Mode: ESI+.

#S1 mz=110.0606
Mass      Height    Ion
55.055    0.019     C4H7+ (loss of C2HNO)
65.040    0.012     C5H5+ (loss of CH3NO)
67.043    0.007
68.050    0.017     C4H6N+ (loss of C2H2O)
69.034    0.010     C4H5O+ (loss of C2H3N)
69.045    0.008
69.071    0.006
70.041    0.007
82.053    0.007
82.066    0.043     C5H8N+ (loss of CO)
83.050    0.049     C5H7O+ (loss of HCN)
83.061    0.015
93.046    0.024
110.061   1.000     precursor
Call: Composition C6H8NO+; not identified further. Confidence 0.95. tR 21.6 min.

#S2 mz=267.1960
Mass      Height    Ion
55.055    0.280     C4H7+
67.055    0.480     C5H7+
69.071    0.431     C5H9+ (loss of C11H18O3)
73.029    0.395     C3H5O2+ (loss of C13H22O)
81.071    1.000     C6H9+ (loss of C10H18O3)
83.086    0.333     C6H11+ (loss of C10H16O3)
90.977    0.462
93.071    0.479     C7H9+ (loss of C9H18O3)
95.086    0.610     C7H11+ (loss of C9H16O3)
98.985    0.266
107.086   0.293     C8H11+ (loss of C8H16O3)
109.065   0.762     C7H9O+ (loss of C9H18O2)
109.102   0.729     C8H13+ (loss of C8H14O3)
121.065   0.295     C8H9O+ (loss of C8H18O2)
131.050   0.697     C9H7O+ (loss of C7H20O2)
136.062   0.435
139.112   0.338     C9H15O+ (loss of C7H12O2)
267.198   0.714     precursor
Call: Composition C16H27O3+; not identified further. Confidence 0.99. tR 21.7 min.

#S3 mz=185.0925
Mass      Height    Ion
84.045    0.135     C4H6NO+ (loss of C4H7NO2)
95.061    0.080     C5H7N2+ (loss of C3H6O3)
98.061    0.123     C5H8NO+ (loss of C3H5NO2)
107.061   0.219     C6H7N2+ (loss of C2H6O3)
119.061   0.084     C7H7N2+ (loss of CH6O3)
121.077   0.291     C7H9N2+ (loss of CH2O2 + H2O)
121.967   0.139
122.061   0.233     C7H8NO+ (loss of CH5NO2)
123.056   0.087     C6H7N2O+ (loss of C2H6O2)
126.056   0.532     C6H8NO2+ (loss of C2H5NO)
137.071   0.126     C7H9N2O+ (loss of CH4O2)
138.056   0.113     C7H8NO2+ (loss of CH5NO)
144.066   1.000     C6H10NO3+ (loss of C2H3N)
149.071   0.449     C8H9N2O+ (loss of 2 H2O)
150.056   0.102     C8H8NO2+ (loss of H2O + NH3)
167.082   0.479     C8H11N2O2+ (loss of H2O)
168.066   0.133     C8H10NO3+ (loss of NH3)
185.093   0.387     precursor
Call: Composition C8H13N2O3+; not identified further. Confidence 0.99. tR 21.7 min.

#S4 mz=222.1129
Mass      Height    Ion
58.066    0.573     C3H8N+ (loss of C9H8O3)
91.055    0.362     C7H7+ (loss of C5H9NO3)
93.070    0.072     C7H9+ (loss of C5H7NO3)
107.086   0.075     C8H11+ (loss of C4H5NO3)
112.967   0.078
118.042   0.111     C8H6O+•
119.050   0.654     C8H7O+ (loss of C4H9NO2)
120.053   0.082
121.101   0.070     C9H13+ (loss of C3H3NO3)
135.044   0.284     C8H7O2+ (loss of C4H9NO)
149.024   0.100     C8H5O3+ (loss of C4H11N)
158.973   0.101
163.040   0.153     C9H7O3+ (loss of C3H9N)
176.071   0.072     C10H10NO2+ (loss of C2H6O)
178.123   0.404     C11H16NO+ (loss of CO2)
187.087   0.117
205.098   0.321
222.113   1.000     precursor
Call: Composition C12H16NO3+; not identified further. Confidence 1.00. tR 21.7 min.

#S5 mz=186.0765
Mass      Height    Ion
80.050    0.154     C5H6N+ (loss of C3H6O4)
81.034    0.183     C5H5O+ (loss of C3H7NO3)
83.086    0.239     C6H11+ (loss of C2HNO4)
84.045    0.135     C4H6NO+ (loss of C4H6O3)
85.029    0.133     C4H5O2+ (loss of C4H7NO2)
88.022    0.991
98.061    0.133     C5H8NO+ (loss of C3H4O3)
109.077   0.273
121.967   0.136
122.061   0.244     C7H8NO+ (loss of CH2O2 + H2O)
126.056   0.640     C6H8NO2+ (loss of C2H4O2)
138.055   0.150     C7H8NO2+ (loss of CH4O2)
144.066   1.000     C6H10NO3+ (loss of C2H2O)
150.055   0.141     C8H8NO2+ (loss of 2 H2O)
151.087   0.148
168.066   0.173     C8H10NO3+ (loss of H2O)
169.098   0.285
186.077   0.400     precursor
Call: Composition C8H12NO4+; not identified further. Confidence 1.00. tR 21.8 min.
Possible structures (probability): 0.22 N-Acetyl-D-Mannosamine, CC(=O)NC(C=O)C(O)C(O)C(O)CO as [M+H-2H2O]+; 0.06 2-Acetamidoglucal, CC(=O)NC1=COC(CO)C(O)C1O as [M+H-H2O]+; 0.04 CC(=O)NC1C2OCC(O2)C(O)C1O as [M+H-H2O]+; 0.68 something else

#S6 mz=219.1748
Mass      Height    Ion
90.056    0.036
106.066   0.036
117.071   0.090     C9H9+ (loss of C6H14O)
119.086   0.039     C9H11+ (loss of C6H12O)
121.102   0.036     C9H13+ (loss of C6H10O)
133.102   0.043     C10H13+ (loss of C5H10O)
161.096   0.030     C11H13O+ (loss of C4H10)
161.133   0.078     C12H17+ (loss of C3H6O)
173.133   0.029     C13H17+ (loss of C2H6O)
175.087   0.030
177.128   0.036     C12H17O+ (loss of C3H6)
201.103   0.034
201.128   0.046
202.084   0.027
203.143   0.180     C14H19O+ (loss of CH4)
204.093   0.033
205.160   0.130     C14H21O+ (loss of CH2)
219.175   1.000     precursor
Call: Composition C15H23O+; not identified further. Confidence 1.00. tR 21.8 min.
Possible structures for C15H24O2 [M+H-H2O]+ (probability): 0.07 3,5-Di-tert-butyl-4-hydroxybenzyl alcohol, CC(C)(C)c1cc(CO)cc(C(C)(C)C)c1O; 0.04 2,6-di-tert-butyl-4-methoxyphenol, COc1cc(C(C)(C)C)c(O)c(C(C)(C)C)c1; 0.89 something else

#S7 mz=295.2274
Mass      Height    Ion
55.055    0.223     C4H7+
67.055    0.548     C5H7+
69.071    0.356     C5H9+
79.055    0.308     C6H7+
81.071    0.750     C6H9+
83.086    0.506     C6H11+
91.055    0.305     C7H7+
93.071    0.418     C7H9+
95.086    0.713     C7H11+
105.070   0.239     C8H9+ (loss of C10H22O3)
107.086   0.229     C8H11+ (loss of C10H20O3)
109.102   0.227     C8H13+ (loss of C10H18O3)
121.102   0.271     C9H13+ (loss of C9H18O3)
123.081   0.272     C8H11O+ (loss of C10H20O2)
165.128   0.353     C11H17O+ (loss of C7H14O2)
175.097   0.325
277.217   0.824     C18H29O2+ (loss of H2O)
295.227   1.000     precursor
Call: Composition C18H31O3+; not identified further. Confidence 1.00. tR 21.8 min.

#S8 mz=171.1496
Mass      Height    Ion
55.055    0.074     C4H7+ (loss of C5H12N2O)
70.066    0.041     C4H8N+ (loss of C5H11NO)
72.045    0.887     C3H6NO+ (loss of C6H13N)
73.049    0.044
83.086    0.235     C6H11+ (loss of C3H8N2O)
84.082    0.070     C5H10N+ (loss of C4H9NO)
89.072    0.916     C3H9N2O+ (loss of C6H10)
90.075    0.046
95.061    0.040
98.061    0.090     C5H8NO+ (loss of C4H11N)
111.056   0.144
126.056   0.498
130.087   0.073
141.066   0.040
144.066   0.058
153.066   0.145
153.103   0.060
171.150   1.000     precursor
Call: Ion C9H19N2O+, likely [M+H]+ of C9H18N2O; structure open. Confidence 0.95. tR 21.9 min.
Possible structures for C9H18N2O [M+H]+ (probability): 0.20 3-Cyclohexyl-1,1-dimethylurea, CN(C)C(=O)NC1CCCCC1; 0.80 something else

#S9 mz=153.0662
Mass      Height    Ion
58.066    0.055
59.074    0.043
80.050    0.122     C5H6N+ (loss of C2H3NO2)
95.061    0.042     C5H7N2+ (loss of C2H2O2)
98.061    0.084     C5H8NO+ (loss of C2HNO)
107.061   0.129     C6H7N2+ (loss of CH2O2)
108.045   0.637     C6H6NO+ (loss of CH3NO)
108.081   0.059
109.077   0.049     C6H9N2+ (loss of CO2)
111.056   0.066     C5H7N2O+ (loss of C2H2O)
113.035   0.059     C4H5N2O2+ (loss of C3H4)
125.072   0.376     C6H9N2O+ (loss of CO)
126.056   1.000     C6H8NO2+ (loss of HCN)
126.092   0.042
135.056   0.203     C7H7N2O+ (loss of H2O)
135.092   0.107
136.076   0.154
153.066   0.329     precursor
Call: Composition C7H9N2O2+; not identified further. Confidence 1.00. tR 21.9 min.

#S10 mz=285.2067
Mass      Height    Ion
57.071    0.043     C4H9+
67.055    1.000     C5H7+
68.058    0.045
81.071    0.308     C6H9+
85.066    0.535     C5H9O+
95.050    0.119     C6H7O+ (loss of C10H22O3)
95.086    0.394     C7H11+ (loss of C9H18O4)
109.102   0.058     C8H13+ (loss of C8H16O4)
113.060   0.405     C6H9O2+ (loss of C10H20O2)
131.071   0.600     C6H11O3+ (loss of C10H18O)
135.045   0.128     C8H7O2+ (loss of C8H22O2)
137.133   0.048     C10H17+ (loss of C6H12O4)
240.233   0.241
254.112   0.056
Call: Composition C16H29O4+; not identified further. Confidence 1.00. tR 21.9 min.

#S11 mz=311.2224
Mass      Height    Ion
67.055    0.328     C5H7+
71.086    0.142     C5H11+
73.029    0.428     C3H5O2+
81.071    0.276     C6H9+
89.060    0.146
93.071    0.148     C7H9+
95.086    0.719     C7H11+
109.102   0.357     C8H13+
119.086   0.143     C9H11+ (loss of C9H20O4)
123.081   0.138     C8H11O+ (loss of C10H20O3)
133.101   0.140     C10H13+ (loss of C8H18O4)
151.112   0.195     C10H15O+ (loss of C8H16O3)
155.107   0.383     C9H15O2+ (loss of C9H16O2)
239.150   0.172
275.201   0.218     C18H27O2+ (loss of 2 H2O)
293.212   1.000     C18H29O3+ (loss of H2O)
294.216   0.238
311.222   0.143     precursor
Call: Composition C18H31O4+; not identified further. Confidence 1.00. tR 21.9 min.

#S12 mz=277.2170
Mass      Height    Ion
67.055    0.224     C5H7+
69.071    0.124     C5H9+
79.055    0.276     C6H7+ (loss of C12H22O2)
81.071    0.266     C6H9+ (loss of C12H20O2)
90.977    0.124
91.055    0.134     C7H7+ (loss of C11H22O2)
93.071    0.430     C7H9+ (loss of C11H20O2)
95.086    0.199     C7H11+ (loss of C11H18O2)
105.071   0.134     C8H9+ (loss of C10H20O2)
107.086   0.262     C8H11+ (loss of C10H18O2)
109.102   0.092     C8H13+ (loss of C10H16O2)
119.086   0.148     C9H11+ (loss of C9H18O2)
121.102   0.229     C9H13+ (loss of C9H16O2)
133.101   0.110     C10H13+ (loss of C8H16O2)
135.117   0.232     C10H15+ (loss of C8H14O2)
147.117   0.104     C11H15+ (loss of C7H14O2)
149.133   0.108     C11H17+ (loss of C7H12O2)
277.216   1.000     precursor
Call: Composition C18H29O2+; not identified further. Confidence 1.00. tR 21.9 min.

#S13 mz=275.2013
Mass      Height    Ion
67.055    0.113     C5H7+
81.071    0.091     C6H9+ (loss of C12H18O2)
91.055    0.178     C7H7+ (loss of C11H20O2)
93.071    0.313     C7H9+ (loss of C11H18O2)
95.086    0.137     C7H11+ (loss of C11H16O2)
105.071   0.163     C8H9+ (loss of C10H18O2)
107.086   0.156     C8H11+ (loss of C10H16O2)
119.086   0.286     C9H11+ (loss of C9H16O2)
121.065   0.123     C8H9O+ (loss of C10H18O)
121.102   0.190     C9H13+ (loss of C9H14O2)
133.102   0.121     C10H13+ (loss of C8H14O2)
135.081   0.104     C9H11O+ (loss of C9H16O)
135.117   0.120     C10H15+ (loss of C8H12O2)
147.117   0.114     C11H15+ (loss of C7H12O2)
163.112   0.144     C11H15O+ (loss of C7H12O)
247.206   0.194
257.191   0.105     C18H25O+ (loss of H2O)
275.202   1.000     precursor
Call: Composition C18H27O2+; not identified further. Confidence 1.00. tR 21.9 min.

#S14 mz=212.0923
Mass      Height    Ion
81.034    0.127     C5H5O+ (loss of C5H9NO3)
83.086    0.117     C6H11+ (loss of C4H3NO4)
88.077    1.000     C4H10NO+ (loss of C6H4O3)
91.055    0.380     C7H7+ (loss of C3H7NO4)
97.102    0.115     C7H13+ (loss of C3HNO4)
98.061    0.482     C5H8NO+ (loss of C5H6O3)
123.092   0.137
126.056   0.140     C6H8NO2+ (loss of C4H6O2)
138.092   0.111     C8H12NO+ (loss of C2H2O3)
149.071   0.099
152.071   0.102     C8H10NO2+ (loss of C2H4O2)
153.066   0.094
171.149   0.126
177.103   0.124
185.072   0.127
194.082   0.292     C10H12NO3+ (loss of H2O)
195.114   0.266
212.092   0.338     precursor
Call: Composition C10H14NO4+; not identified further. Confidence 0.99. tR 22.0 min.

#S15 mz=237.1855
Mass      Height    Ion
57.071    0.256     C4H9+ (loss of C11H16O2)
93.071    0.060     C7H9+ (loss of C8H16O2)
95.050    0.089     C6H7O+ (loss of C9H18O)
95.086    0.064     C7H11+ (loss of C8H14O2)
109.102   0.051     C8H13+ (loss of C7H12O2)
141.091   0.364     C8H13O2+ (loss of C7H12)
197.154   1.000     C12H21O2+ (loss of C3H4)
219.114   0.061
220.097   0.059
237.186   0.048     precursor
Call: Composition C15H25O2+; not identified further. Confidence 0.99. tR 22.0 min.

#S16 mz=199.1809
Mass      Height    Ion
72.045    0.076     C3H6NO+ (loss of C8H17N)
74.097    1.000     C4H12N+ (loss of C7H11NO)
75.101    0.054
83.086    0.069     C6H11+ (loss of C5H12N2O)
90.977    0.070
100.076   0.311     C5H10NO+ (loss of C6H13N)
109.077   0.067     C6H9N2+ (loss of C5H14O)
121.076   0.041
158.154   0.041     C9H20NO+ (loss of C2H3N)
163.087   0.064
181.098   0.065
182.083   0.042
199.181   0.376     precursor
Call: Ion C11H23N2O+, likely [M+H]+ of C11H22N2O; structure open. Likely class: Organic carbonic acids and derivatives. Confidence 0.97. tR 22.1 min.
Possible structures for C11H22N2O [M+H]+ (probability): 0.17 3-cyclohexyl-1,1-diethylurea, CCN(CC)C(=O)NC1CCCCC1; 0.05 3-(cyclopentylmethyl)-1,1-diethylurea, CCN(CC)C(=O)NCC1CCCC1; 0.78 something else

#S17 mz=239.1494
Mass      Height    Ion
81.034    0.123     C5H5O+ (loss of C5H18O5)
81.070    0.109     C6H9+ (loss of C4H14O6)
83.086    0.047     C6H11+ (loss of C4H12O6)
89.061    1.000     C4H9O2+ (loss of C6H14O4)
95.086    0.119     C7H11+ (loss of C3H12O6)
107.071   0.040     C4H11O3+ (loss of C6H12O3)
107.086   0.048     C8H11+ (loss of C2H12O6)
108.045   0.041
109.102   0.040     C8H13+ (loss of C2H10O6)
123.081   0.117     C8H11O+ (loss of C2H12O5)
133.086   0.427     C6H13O3+ (loss of C4H10O3)
161.072   0.042
194.082   0.050
198.186   0.212
203.083   0.100
222.076   0.046
Call: Ion C10H23O6+, likely [M+H]+ of C10H22O6; structure open. Confidence 0.91. tR 22.1 min.
Possible structures for C10H22O6 [M+H]+ (probability): 0.36 pentaethylene glycol, OCCOCCOCCOCCOCCO; 0.64 something else

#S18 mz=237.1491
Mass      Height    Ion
57.071    1.000     C4H9+ (loss of C10H12O3)
58.074    0.065
67.055    0.059     C5H7+ (loss of C9H14O3)
81.071    0.059     C6H9+ (loss of C8H12O3)
95.086    0.060     C7H11+ (loss of C7H10O3)
107.086   0.081     C8H11+ (loss of C6H10O3)
109.065   0.073     C7H9O+ (loss of C7H12O2)
121.102   0.063     C9H13+ (loss of C5H8O3)
123.081   0.081     C8H11O+ (loss of C6H10O2)
127.076   0.077     C7H11O2+ (loss of C7H10O)
135.081   0.095     C9H11O+ (loss of C5H10O2)
153.091   0.244     C9H13O2+ (loss of C5H8O)
191.143   0.063     C13H19O+ (loss of CH2O2)
197.155   0.115
209.154   0.102     C13H21O2+ (loss of CO)
219.114   0.066
219.139   0.158     C14H19O2+ (loss of H2O)
237.149   0.692     precursor
Call: Composition C14H21O3+; not identified further. Confidence 0.99. tR 22.1 min.

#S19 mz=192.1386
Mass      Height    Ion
58.066    0.141     C3H8N+ (loss of C9H10O)
81.070    0.083     C6H9+ (loss of C6H9NO)
86.061    0.079     C4H8NO+ (loss of C8H10)
91.055    0.090     C7H7+ (loss of C5H11NO)
95.086    0.059     C7H11+ (loss of C5H7NO)
98.061    0.101     C5H8NO+ (loss of C7H10)
105.071   0.375     C8H9+ (loss of C4H9NO)
106.074   0.051
108.045   0.066     C6H6NO+ (loss of C6H12)
119.050   0.387     C8H7O+ (loss of C4H11N)
126.056   0.060
128.020   0.112
133.065   0.813     C9H9O+ (loss of C3H9N)
133.101   0.073     C10H13+ (loss of C2H5NO)
134.069   0.076
164.071   0.054
175.087   0.142
192.139   1.000     precursor
Call: Composition C12H18NO+; not identified further. Confidence 0.99. tR 22.2 min.

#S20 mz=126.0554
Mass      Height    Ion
80.050    0.023     C5H6N+ (loss of CH2O2)
81.034    0.015     C5H5O+ (loss of CH3NO)
108.045   0.145     C6H6NO+ (loss of H2O)
109.029   0.008     C6H5O2+ (loss of NH3)
109.048   0.020
126.056   1.000     precursor
Call: Composition C6H8NO2+; not identified further. Confidence 1.00. tR 22.3 min.

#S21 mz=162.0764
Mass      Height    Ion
56.050    0.057     C3H6N+ (loss of C3H6O4)
58.030    0.165     C2H4NO+ (loss of C4H8O3)
60.045    0.513     C2H6NO+ (loss of C4H6O3)
69.034    0.104     C4H5O+ (loss of C2H7NO3)
72.045    0.114     C3H6NO+ (loss of C3H6O3)
80.050    0.060     C5H6N+ (loss of CH6O4)
81.034    0.080     C5H5O+ (loss of CH7NO3)
84.045    0.170     C4H6NO+ (loss of C2H6O3)
85.029    0.506     C4H5O2+ (loss of C2H7NO2)
86.024    0.378     C3H4NO2+ (loss of C3H8O2)
97.029    0.159     C5H5O2+ (loss of CH7NO2)
98.061    0.232     C5H8NO+ (loss of CH2O2 + H2O)
114.056   0.062     C5H8NO2+ (loss of CH4O2)
116.071   0.233     C5H10NO2+ (loss of CH2O2)
126.056   0.295     C6H8NO2+ (loss of 2 H2O)
144.066   1.000     C6H10NO3+ (loss of H2O)
145.069   0.095
162.077   0.492     precursor
Call: Composition C6H12NO4+; not identified further. Confidence 1.00. tR 22.3 min.
Possible structures (probability): 0.11 2-amino-3,4,5,6-tetrahydroxyhexanal, NC(C=O)C(O)C(O)C(O)CO as [M+H-H2O]+; 0.05 Glucosamine, NC1C(O)OC(CO)C(O)C1O as [M+H-H2O]+; 0.03 3-amino-2,3-dideoxy-scyllo-inosose, NC1CC(=O)C(O)C(O)C1O as [M+H]+; 0.81 something else

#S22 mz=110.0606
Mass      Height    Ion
55.055    0.017     C4H7+ (loss of C2HNO)
65.039    0.010     C5H5+ (loss of CH3NO)
67.042    0.009
67.055    0.006     C5H7+ (loss of HNCO)
68.050    0.021     C4H6N+ (loss of C2H2O)
69.034    0.008     C4H5O+ (loss of C2H3N)
69.045    0.009
70.041    0.008
82.066    0.043     C5H8N+ (loss of CO)
83.050    0.039     C5H7O+ (loss of HCN)
83.061    0.023
93.045    0.024
110.061   1.000     precursor
Call: Composition C6H8NO+; not identified further. Confidence 0.95. tR 22.4 min.

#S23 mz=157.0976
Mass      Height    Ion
67.055    0.106     C5H7+ (loss of C2H6N2O2)
70.066    0.184     C4H8N+ (loss of C3H5NO2)
81.046    0.104     C4H5N2+ (loss of C3H8O2)
84.082    0.260     C5H10N+ (loss of C2H3NO2)
94.066    0.122     C6H8N+ (loss of CH5NO2)
95.050    0.221     C6H7O+ (loss of CH6N2O)
95.061    0.268     C5H7N2+ (loss of C2H6O2)
98.061    0.242     C5H8NO+ (loss of C2H5NO)
100.076   0.145     C5H10NO+ (loss of C2H3NO)
102.092   0.172     C5H12NO+ (loss of C2HNO)
109.077   0.134     C6H9N2+ (loss of CH4O2)
112.076   0.455     C6H10NO+ (loss of CH3NO)
116.071   0.218     C5H10NO2+ (loss of C2H3N)
121.077   0.288     C7H9N2+ (loss of 2 H2O)
139.087   1.000     C7H11N2O+ (loss of H2O)
140.071   0.284     C7H10NO2+ (loss of NH3)
141.066   0.158     C6H9N2O2+ (loss of CH4)
157.098   0.897     precursor
Call: Composition C7H13N2O2+; not identified further. Confidence 0.98. tR 22.5 min.

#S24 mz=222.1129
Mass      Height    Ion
58.066    0.424     C3H8N+ (loss of C9H8O3)
91.055    0.281     C7H7+ (loss of C5H9NO3)
112.967   0.090
118.042   0.094     C8H6O+•
119.050   0.528     C8H7O+ (loss of C4H9NO2)
130.977   0.086
135.045   0.279     C8H7O2+ (loss of C4H9NO)
145.076   0.044
149.023   0.041     C8H5O3+ (loss of C4H11N)
158.972   0.157
161.072   0.043
163.039   0.129     C9H7O3+ (loss of C3H9N)
176.071   0.044     C10H10NO2+ (loss of C2H6O)
178.123   0.369     C11H16NO+ (loss of CO2)
187.087   0.096
204.066   0.046
205.098   0.338
222.113   1.000     precursor
Call: Composition C12H16NO3+; not identified further. Confidence 1.00. tR 22.5 min.

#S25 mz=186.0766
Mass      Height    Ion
80.050    0.154     C5H6N+ (loss of C3H6O4)
81.034    0.215     C5H5O+ (loss of C3H7NO3)
83.087    0.193     C6H11+ (loss of C2HNO4)
84.045    0.161     C4H6NO+ (loss of C4H6O3)
85.029    0.144     C4H5O2+ (loss of C4H7NO2)
88.022    0.876
95.061    0.139
98.061    0.154     C5H8NO+ (loss of C3H4O3)
109.077   0.337
121.967   0.282
122.061   0.322     C7H8NO+ (loss of CH2O2 + H2O)
126.056   0.617     C6H8NO2+ (loss of C2H4O2)
144.066   1.000     C6H10NO3+ (loss of C2H2O)
150.056   0.164     C8H8NO2+ (loss of 2 H2O)
151.087   0.191
168.066   0.210     C8H10NO3+ (loss of H2O)
169.098   0.304
186.077   0.518     precursor
Call: Composition C8H12NO4+; not identified further. Confidence 1.00. tR 22.5 min.
Possible structures (probability): 0.22 N-Acetyl-D-Mannosamine, CC(=O)NC(C=O)C(O)C(O)C(O)CO as [M+H-2H2O]+; 0.06 2-Acetamidoglucal, CC(=O)NC1=COC(CO)C(O)C1O as [M+H-H2O]+; 0.04 CC(=O)NC1C2OCC(O2)C(O)C1O as [M+H-H2O]+; 0.68 something else

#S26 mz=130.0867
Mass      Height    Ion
84.082    1.000     C5H10N+ (loss of CH2O2)
85.085    0.092
91.055    0.056
130.087   0.403     precursor
Call: Ion C6H12NO2+, likely [M+H]+ of C6H11NO2; structure open. Confidence 0.90. tR 22.5 min.

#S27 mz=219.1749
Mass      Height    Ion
67.055    0.047     C5H7+ (loss of C10H16O)
79.055    0.069     C6H7+ (loss of C9H16O)
81.071    0.075     C6H9+ (loss of C9H14O)
83.086    0.033     C6H11+ (loss of C9H12O)
91.055    0.114     C7H7+ (loss of C8H16O)
93.071    0.089     C7H9+ (loss of C8H14O)
95.086    0.048     C7H11+ (loss of C8H12O)
105.070   0.042     C8H9+ (loss of C7H14O)
107.086   0.066     C8H11+ (loss of C7H12O)
117.070   0.058     C9H9+ (loss of C6H14O)
119.086   0.053     C9H11+ (loss of C6H12O)
121.102   0.070     C9H13+ (loss of C6H10O)
131.086   0.054     C10H11+ (loss of C5H12O)
145.102   0.037     C11H13+ (loss of C4H10O)
177.128   0.034     C12H17O+ (loss of C3H6)
203.144   0.095     C14H19O+ (loss of CH4)
205.159   0.064     C14H21O+ (loss of CH2)
219.175   1.000     precursor
Call: Composition C15H23O+; not identified further. Confidence 1.00. tR 22.5 min.

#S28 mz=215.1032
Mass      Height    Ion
72.082    0.274     C4H10N+ (loss of C5H5NO4)
74.097    0.451     C4H12N+ (loss of C5H3NO4)
80.050    0.262     C5H6N+ (loss of C4H9NO4)
81.034    0.306     C5H5O+ (loss of C4H10N2O3)
98.985    0.499
109.076   0.218     C6H9N2+ (loss of C3H6O4)
125.072   0.286     C6H9N2O+ (loss of C3H6O3)
133.076   0.198     C8H9N2+ (loss of CH6O4)
137.071   1.000     C7H9N2O+ (loss of C2H6O3)
151.087   0.221     C8H11N2O+ (loss of CH2O2 + H2O)
151.940   0.353
175.016   0.228
179.082   0.521     C9H11N2O2+ (loss of 2 H2O)
186.079   0.192
197.093   0.504     C9H13N2O3+ (loss of H2O)
197.129   0.186
198.077   0.178     C9H12NO4+ (loss of NH3)
215.103   0.960     precursor
Call: Ion C9H15N2O4+, likely [M+H]+ of C9H14N2O4; structure open. Likely class: Diazines. Confidence 0.98. tR 22.6 min.
Possible structures for C9H14N2O4 [M+H]+ (probability): 0.05 1-(5-methylpyrazin-2-yl)butane-1,2,3,4-tetrol, Cc1cnc(C(O)C(O)C(O)CO)cn1; 0.05 1-(6-methylpyrazin-2-yl)butane-1,2,3,4-tetrol, Cc1cncc(C(O)C(O)C(O)CO)n1; 0.90 something else

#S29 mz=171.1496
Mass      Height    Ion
55.055    0.077     C4H7+ (loss of C5H12N2O)
72.045    0.815     C3H6NO+ (loss of C6H13N)
81.045    0.040     C4H5N2+ (loss of C5H14O)
83.086    0.208     C6H11+ (loss of C3H8N2O)
84.082    0.059     C5H10N+ (loss of C4H9NO)
89.072    0.877     C3H9N2O+ (loss of C6H10)
90.075    0.052
98.061    0.095     C5H8NO+ (loss of C4H11N)
111.056   0.154
126.056   0.481
130.087   0.069
141.066   0.055
144.066   0.073
148.977   0.048
153.066   0.177
153.103   0.062
154.087   0.039
171.150   1.000     precursor
Call: Ion C9H19N2O+, likely [M+H]+ of C9H18N2O; structure open. Confidence 0.95. tR 22.7 min.
Possible structures for C9H18N2O [M+H]+ (probability): 0.20 3-Cyclohexyl-1,1-dimethylurea, CN(C)C(=O)NC1CCCCC1; 0.80 something else

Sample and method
Organism or sample type: Cyrtopodium glutiniferum
Instrument: Q Exactive Plus
Preparation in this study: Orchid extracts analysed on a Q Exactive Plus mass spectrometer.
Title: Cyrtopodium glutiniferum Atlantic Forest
